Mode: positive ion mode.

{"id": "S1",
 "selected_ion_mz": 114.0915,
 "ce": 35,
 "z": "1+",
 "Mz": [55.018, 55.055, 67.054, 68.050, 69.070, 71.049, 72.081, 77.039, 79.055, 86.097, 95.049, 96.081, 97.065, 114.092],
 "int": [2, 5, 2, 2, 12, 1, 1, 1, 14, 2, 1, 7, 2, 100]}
Composition C6H12NO+; not identified further. RT = 113 s.
Assigned peaks: 114.092 = C6H12NO+ precursor | 97.065 = C6H9O+ (NH3 lost) | 96.081 = C6H10N+ (H2O lost) | 86.097 = C5H12N+ (CO lost) | 79.055 = C6H7+ (H2O + NH3 lost) | 72.081 = C4H10N+ (C2H2O lost) | 71.049 = C4H7O+ (C2H5N lost) | 69.070 = C5H9+ (CH3NO lost) | 68.050 = C4H6N+ (C2H6O lost) | 67.054 = C5H7+ (CH5NO lost) | 55.055 = C4H7+ (C2H5NO lost) | 55.018 = C3H3O+ (C3H9N lost)

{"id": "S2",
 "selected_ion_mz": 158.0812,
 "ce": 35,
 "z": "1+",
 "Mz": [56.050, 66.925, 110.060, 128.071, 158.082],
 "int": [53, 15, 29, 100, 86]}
Composition C7H12NO3+; not identified further. RT = 115 s.
Possible structures for C7H11NO3 [M+H]+ (probability): 0.08 5-hydroxy-3,3a,5,6,7,7a-hexahydro-2H-1,3-benzoxazol-4-one, O=C1C(O)CCC2OCNC12 | 0.03 3a,6a-dimethyl-5,6-dihydro-[1,3]dioxolo[4,5-c]pyrrol-4-one, CC12CNC(=O)C1(C)OCO2 | 0.89 something else
Assigned peaks: 158.082 = C7H12NO3+ precursor | 128.071 = C6H10NO2+ (CH2O lost) | 110.060 = C6H8NO+ (CH4O2 lost) | 56.050 = C3H6N+ (C4H6O3 lost)

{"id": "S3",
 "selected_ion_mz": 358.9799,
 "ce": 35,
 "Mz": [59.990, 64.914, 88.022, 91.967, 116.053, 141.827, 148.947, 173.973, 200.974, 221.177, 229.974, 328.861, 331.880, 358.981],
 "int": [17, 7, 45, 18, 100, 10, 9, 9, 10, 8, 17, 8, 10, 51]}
No annotation. RT = 112 s

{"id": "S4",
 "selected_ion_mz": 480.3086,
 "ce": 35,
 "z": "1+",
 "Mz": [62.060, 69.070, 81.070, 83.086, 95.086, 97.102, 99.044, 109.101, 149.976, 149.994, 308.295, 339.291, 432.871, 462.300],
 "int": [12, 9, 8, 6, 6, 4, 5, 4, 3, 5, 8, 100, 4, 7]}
lysophosphatidylethanolamine; LPE 18:1; C23H46NO7P; [M+H]+. RT = 116 s.
Assigned peaks: 462.300 = C23H45NO6P+ (H2O lost) | 339.291 = C21H39O3+ (C2H8NO4P lost) | 99.044 = C5H7O2+ | 97.102 = C7H13+ | 95.086 = C7H11+ | 83.086 = C6H11+ | 81.070 = C6H9+ | 69.070 = C5H9+ | 62.060 = C2H8NO+

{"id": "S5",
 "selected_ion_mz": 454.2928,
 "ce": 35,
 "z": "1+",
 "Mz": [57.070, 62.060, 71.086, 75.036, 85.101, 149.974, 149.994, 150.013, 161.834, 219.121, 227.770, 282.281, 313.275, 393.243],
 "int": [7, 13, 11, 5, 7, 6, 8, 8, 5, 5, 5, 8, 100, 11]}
[M+H]+ of LPE 16:0, C21H44NO7P (rule-based lipid annotation). RT = 112 s.
Assigned peaks: 313.275 = C19H37O3+ (C2H8NO4P lost) | 282.281 = C18H36NO+ (C3H9O6P lost) | 85.101 = C6H13+ | 71.086 = C5H11+ | 62.060 = C2H8NO+ | 57.070 = C4H9+

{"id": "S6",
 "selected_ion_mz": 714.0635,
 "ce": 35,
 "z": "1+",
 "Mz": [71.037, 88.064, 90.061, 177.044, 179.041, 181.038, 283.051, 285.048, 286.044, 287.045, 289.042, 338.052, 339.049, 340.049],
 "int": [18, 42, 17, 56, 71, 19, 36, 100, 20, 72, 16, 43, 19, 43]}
Unassigned. RT = 114 s

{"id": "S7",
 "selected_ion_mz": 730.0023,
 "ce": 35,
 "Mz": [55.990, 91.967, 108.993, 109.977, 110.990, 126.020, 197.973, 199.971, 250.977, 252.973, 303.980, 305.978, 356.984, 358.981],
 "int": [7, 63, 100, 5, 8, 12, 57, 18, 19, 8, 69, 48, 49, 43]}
Unassigned. RT = 115 s

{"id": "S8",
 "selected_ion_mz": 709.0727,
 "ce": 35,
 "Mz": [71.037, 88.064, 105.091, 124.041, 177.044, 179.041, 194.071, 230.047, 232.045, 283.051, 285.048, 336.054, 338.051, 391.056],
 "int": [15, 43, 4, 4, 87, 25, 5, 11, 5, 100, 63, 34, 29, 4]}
Not annotated. RT = 113 s

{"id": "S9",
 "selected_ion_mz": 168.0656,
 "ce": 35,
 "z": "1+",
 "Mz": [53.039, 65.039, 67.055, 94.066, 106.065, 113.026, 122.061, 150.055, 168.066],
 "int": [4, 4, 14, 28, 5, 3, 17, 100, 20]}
Likely formula C8H9NO3 ([M+H]+, ion C8H10NO3+). Likely class: Pyridines and derivatives. RT = 115 s.
Possible structures for C8H9NO3 [M+H]+ (probability): 0.15 Pyridoxal, Cc1ncc(CO)c(C=O)c1O | 0.85 something else
Assigned peaks: 168.066 = C8H10NO3+ precursor | 150.055 = C8H8NO2+ (H2O lost) | 122.061 = C7H8NO+ (CH2O2 lost) | 106.065 = C7H8N+ (CH2O3 lost) | 94.066 = C6H8N+ (C2H2O3 lost) | 67.055 = C5H7+ (C3H3NO3 lost)

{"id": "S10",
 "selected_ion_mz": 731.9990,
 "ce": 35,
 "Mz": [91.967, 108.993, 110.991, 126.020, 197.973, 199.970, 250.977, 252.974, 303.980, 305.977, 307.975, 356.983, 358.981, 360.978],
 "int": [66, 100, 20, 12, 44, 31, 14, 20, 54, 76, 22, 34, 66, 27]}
Unassigned. RT = 113 s

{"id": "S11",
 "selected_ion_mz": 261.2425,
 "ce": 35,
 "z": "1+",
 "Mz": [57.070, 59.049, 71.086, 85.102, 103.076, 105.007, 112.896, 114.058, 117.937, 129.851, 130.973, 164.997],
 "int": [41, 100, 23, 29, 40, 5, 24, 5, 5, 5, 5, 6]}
Likely formula C15H32O3 ([M+H]+, ion C15H33O3+). RT = 115 s.
Possible structures for C15H32O3 [M+H]+ (probability): 0.45 1-[2-(2-methoxyethoxy)ethoxy]decane, CCCCCCCCCCOCCOCCOC | 0.55 something else
Assigned peaks: 103.076 = C5H11O2+ (C10H22O lost) | 85.102 = C6H13+ (C9H20O3 lost) | 71.086 = C5H11+ (C10H22O3 lost) | 59.049 = C3H7O+ | 57.070 = C4H9+

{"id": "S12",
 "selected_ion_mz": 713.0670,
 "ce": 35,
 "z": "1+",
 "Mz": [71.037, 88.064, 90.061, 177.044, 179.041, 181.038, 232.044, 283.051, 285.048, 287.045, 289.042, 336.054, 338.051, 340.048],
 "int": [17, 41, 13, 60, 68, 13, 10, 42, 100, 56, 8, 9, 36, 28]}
No annotation. RT = 113 s

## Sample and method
Organism: Vibrio cholerae
Acquired on: Thermo Fusion Orbitrap
Strain: N16961 background
Method: hilic pos
Genotype: wild type
Material: bacterial cells
Sample metadata: sample source: Bacterial origin
Data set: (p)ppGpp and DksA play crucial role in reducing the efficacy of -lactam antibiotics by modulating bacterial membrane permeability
